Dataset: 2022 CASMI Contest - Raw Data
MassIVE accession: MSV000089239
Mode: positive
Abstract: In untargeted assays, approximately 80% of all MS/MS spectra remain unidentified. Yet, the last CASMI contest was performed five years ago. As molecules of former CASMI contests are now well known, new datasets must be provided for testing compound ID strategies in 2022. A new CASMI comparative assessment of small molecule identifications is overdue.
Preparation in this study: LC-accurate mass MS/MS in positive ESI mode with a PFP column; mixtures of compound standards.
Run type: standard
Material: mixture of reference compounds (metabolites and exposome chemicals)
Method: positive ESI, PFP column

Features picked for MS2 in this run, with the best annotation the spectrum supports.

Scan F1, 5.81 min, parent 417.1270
143.0727 <6>, 144.0805 <4> <C10H10N+>, 154.0650 <5> <C11H8N+>, 155.0724 <2>, 156.0807 <11> <C11H10N+>, 165.0696 <8>, 167.0727 <29>, 168.0805 <62> <C12H10N+>, 169.0883 <50> <C12H11N+•>, 170.0961 <18> <C12H12N+>, 180.0805 <31> <C13H10N+>, 181.0884 <5>, 182.0962 <100> <C13H12N+>, 200.1061 <3> <C13H14NO+>, 216.1017 <4> <C13H14NO2+>, 242.1171 <17> <C15H16NO2+ (*C1CCc2c(c3ccccc3n2CCC(=O)O)C1)>
Best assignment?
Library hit: Ramatroban; C21H21FN2O4S; [M+H]+; O=C(O)CCn1c2c(c3ccccc31)CC(NS(=O)(=O)c1ccc(F)cc1)CC2. (Organoheterocyclic compounds > Indoles and derivatives)

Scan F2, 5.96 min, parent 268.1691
57.0700 <2>, 91.0542 <7> <C7H7+>, 105.0334 <4> <C7H5O+>, 105.0698 <8> <C8H9+>, 106.0650 <16> <C7H8N+>, 118.0775 <2>, 134.0598 <8> <C8H8NO+>, 146.0724 <18> <C10H10O+•>, 150.0674 <3>, 161.0957 <100> <C11H13O+>
Annotation?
Likely formula C18H21NO ([M+H]+, ion C18H22NO+). Likely class: Benzene and substituted derivatives.
Candidates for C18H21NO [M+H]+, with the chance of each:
  0.25 4-tert-butyl-N-(4-methylphenyl)benzamide, Cc1ccc(NC(=O)c2ccc(C(C)(C)C)cc2)cc1
  0.04 4-tert-butyl-N-methyl-N-phenylbenzamide, CN(C(=O)c1ccc(C(C)(C)C)cc1)c1ccccc1
  0.71 not listed

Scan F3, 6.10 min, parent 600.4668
57.0701 <34> <C4H9+>, 69.0699 <2> <C5H9+>, 71.0855 <31> <C5H11+>, 73.0647 <9> <C4H9O+>, 83.0854 <2> <C6H11+>, 85.1011 <21> <C6H13+>, 87.0440 <7> <C4H7O2+>, 89.0596 <100> <C4H9O2+>, 97.1013 <3> <C7H13+>, 99.1167 <2> <C7H15+>, 117.0909 <4> <C6H13O2+>, 133.0857 <34> <C6H13O3+>, 177.1115 <5> <C8H17O4+>
Best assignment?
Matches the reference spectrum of Polidocanol. Formula C30H62O10, ion [M+NH4]+, structure CCCCCCCCCCCCOCCOCCOCCOCCOCCOCCOCCOCCOCCO. Chain isomers are possible.

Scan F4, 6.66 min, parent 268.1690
91.0543 <7> <C7H7+>, 105.0701 <8> <C8H9+>, 106.0651 <14> <C7H8N+>, 134.0602 <8> <C8H8NO+>, 146.0725 <18> <C10H10O+•>, 161.0958 <100> <C11H13O+>
Identity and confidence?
Likely formula C18H21NO ([M+H]+, ion C18H22NO+). Likely class: Benzene and substituted derivatives.
Candidates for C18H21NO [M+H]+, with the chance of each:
  0.25 4-tert-butyl-N-(4-methylphenyl)benzamide, Cc1ccc(NC(=O)c2ccc(C(C)(C)C)cc2)cc1
  0.04 4-tert-butyl-N-methyl-N-phenylbenzamide, CN(C(=O)c1ccc(C(C)(C)C)cc1)c1ccccc1
  0.71 not listed

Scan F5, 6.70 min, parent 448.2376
91.0541 <31> <C7H7+>, 119.0853 <100> <C9H11+ (*C(C)(C)c1ccccc1)>, 252.1124 <7> <C15H14N3O+>, 292.1438 <17> <C18H18N3O+>, 370.1905 <35> <C24H24N3O+>
Which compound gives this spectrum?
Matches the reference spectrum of 2-(2H-Benzotriazol-2-yl)-4,6-bis(1-methyl-1-phenylethyl)phenol. Formula C30H29N3O, ion [M+H]+, structure CC(C)(c1ccccc1)c1cc(-n2nc3ccccc3n2)c(O)c(C(C)(C)c2ccccc2)c1.
